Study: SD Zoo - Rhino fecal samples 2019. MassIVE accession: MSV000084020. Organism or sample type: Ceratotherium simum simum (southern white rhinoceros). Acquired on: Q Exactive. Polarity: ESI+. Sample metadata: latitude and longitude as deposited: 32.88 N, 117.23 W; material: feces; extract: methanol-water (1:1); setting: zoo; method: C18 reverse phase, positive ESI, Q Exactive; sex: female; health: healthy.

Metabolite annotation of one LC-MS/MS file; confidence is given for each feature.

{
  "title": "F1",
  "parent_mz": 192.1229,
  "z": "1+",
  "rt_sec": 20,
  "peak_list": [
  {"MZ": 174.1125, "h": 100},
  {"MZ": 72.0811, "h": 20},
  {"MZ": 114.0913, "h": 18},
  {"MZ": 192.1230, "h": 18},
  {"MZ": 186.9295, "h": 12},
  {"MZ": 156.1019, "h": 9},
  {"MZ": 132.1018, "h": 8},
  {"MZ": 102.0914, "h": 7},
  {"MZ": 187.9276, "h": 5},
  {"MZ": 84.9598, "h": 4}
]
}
C8H18NO4+; most likely C8H17NO4 as [M+H]+. No structure assigned. Class: Organooxygen compounds. (p = 0.97).
Peaks: 72.0811 C4H10N+ loss of C4H8O4; 102.0914 C5H12NO+ loss of C3H6O3; 114.0913 C6H12NO+ loss of C2H6O3; 132.1018 C6H14NO2+ loss of C2H4O2; 156.1019 C8H14NO2+ loss of 2 H2O; 174.1125 C8H16NO3+ loss of H2O; 192.1230 C8H18NO4+ precursor
Possible structures for C8H17NO4 [M+H]+ (probability): CCCN1CC(O)C(O)C(O)C1O (in silico), p=0.07; CCCNCC(O)C(O)C(O)C=O (in silico), p=0.03; CCCNCC1OC(O)C(O)C1O (in silico), p=0.03; CCCNC(C=O)C(O)C(O)CO (in silico), p=0.03; none of these, p=0.84

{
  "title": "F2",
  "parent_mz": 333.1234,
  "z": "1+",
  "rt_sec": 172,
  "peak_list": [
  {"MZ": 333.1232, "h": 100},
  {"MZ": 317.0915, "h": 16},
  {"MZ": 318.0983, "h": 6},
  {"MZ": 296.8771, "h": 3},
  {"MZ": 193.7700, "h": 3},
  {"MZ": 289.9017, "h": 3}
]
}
The ion is C20H17N2O3+. (p = 0.94).
Peaks: 317.0915 C19H13N2O3+ loss of CH4; 333.1232 C20H17N2O3+ precursor
Possible structures for C20H16N2O3 [M+H]+ (probability): 2-[6-(3,4-dimethoxyphenyl)-2-pyridinyl]-1,3-benzoxazole, COc1ccc(-c2cccc(-c3nc4ccccc4o3)n2)cc1OC, p=0.12; 2-[2-(3,4-dimethoxyphenyl)-3-pyridinyl]-1,3-benzoxazole, COc1ccc(-c2ncccc2-c2nc3ccccc3o2)cc1OC, p=0.08; CN(C)c1ccc2cc(-c3ccc(N4C(=O)C=CC4=O)cc3)oc2c1, p=0.06; COc1ccc(-n2cc3c(=O)nccc-3c3ccccc32)cc1OC, p=0.06; none of these, p=0.68

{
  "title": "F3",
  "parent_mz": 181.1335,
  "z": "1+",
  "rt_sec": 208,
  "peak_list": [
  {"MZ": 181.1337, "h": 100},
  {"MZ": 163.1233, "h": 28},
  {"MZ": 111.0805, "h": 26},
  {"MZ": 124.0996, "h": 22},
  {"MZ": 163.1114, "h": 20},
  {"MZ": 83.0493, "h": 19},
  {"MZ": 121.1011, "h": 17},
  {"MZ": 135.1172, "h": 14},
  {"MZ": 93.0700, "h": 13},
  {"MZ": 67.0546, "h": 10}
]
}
The ion is C10H17N2O+. (p = 0.99).
Peaks: 67.0546 C5H7+ loss of C5H10N2O; 83.0493 C5H7O+ loss of C5H10N2; 93.0700 C7H9+ loss of C3H8N2O; 111.0805 C7H11O+ loss of C3H6N2; 121.1011 C9H13+ loss of CH4N2O; 163.1233 C10H15N2+ loss of H2O; 181.1337 C10H17N2O+ precursor

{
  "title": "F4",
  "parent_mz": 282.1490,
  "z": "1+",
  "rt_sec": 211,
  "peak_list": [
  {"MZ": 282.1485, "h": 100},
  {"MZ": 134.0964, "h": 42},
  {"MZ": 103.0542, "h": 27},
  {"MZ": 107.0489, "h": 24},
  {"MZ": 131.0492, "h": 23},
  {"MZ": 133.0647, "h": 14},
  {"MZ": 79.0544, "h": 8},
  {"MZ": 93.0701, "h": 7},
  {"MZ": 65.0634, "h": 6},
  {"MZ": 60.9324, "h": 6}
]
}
Best formula C18H19NO2 as [M+H]+; not identified further.
Peaks: 79.0544 C6H7+; 93.0701 C7H9+ loss of C11H11NO2; 103.0542 C8H7+ loss of C10H13NO2; 107.0489 C7H7O+ loss of C11H13NO; 131.0492 C9H7O+ loss of C9H13NO; 133.0647 C9H9O+ loss of C9H11NO; 134.0964 C9H12N+ loss of C9H8O2; 282.1485 C18H20NO2+ precursor

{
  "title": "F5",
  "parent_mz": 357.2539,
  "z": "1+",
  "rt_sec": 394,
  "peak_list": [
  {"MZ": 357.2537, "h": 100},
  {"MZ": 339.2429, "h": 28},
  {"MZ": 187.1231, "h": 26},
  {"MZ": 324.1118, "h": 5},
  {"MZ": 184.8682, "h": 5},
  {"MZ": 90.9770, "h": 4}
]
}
Ion formula probably C22H33N2O2+. (p = 0.80).
Peaks: 187.1231 C12H15N2+ loss of C10H18O2; 339.2429 C22H31N2O+ loss of H2O; 357.2537 C22H33N2O2+ precursor
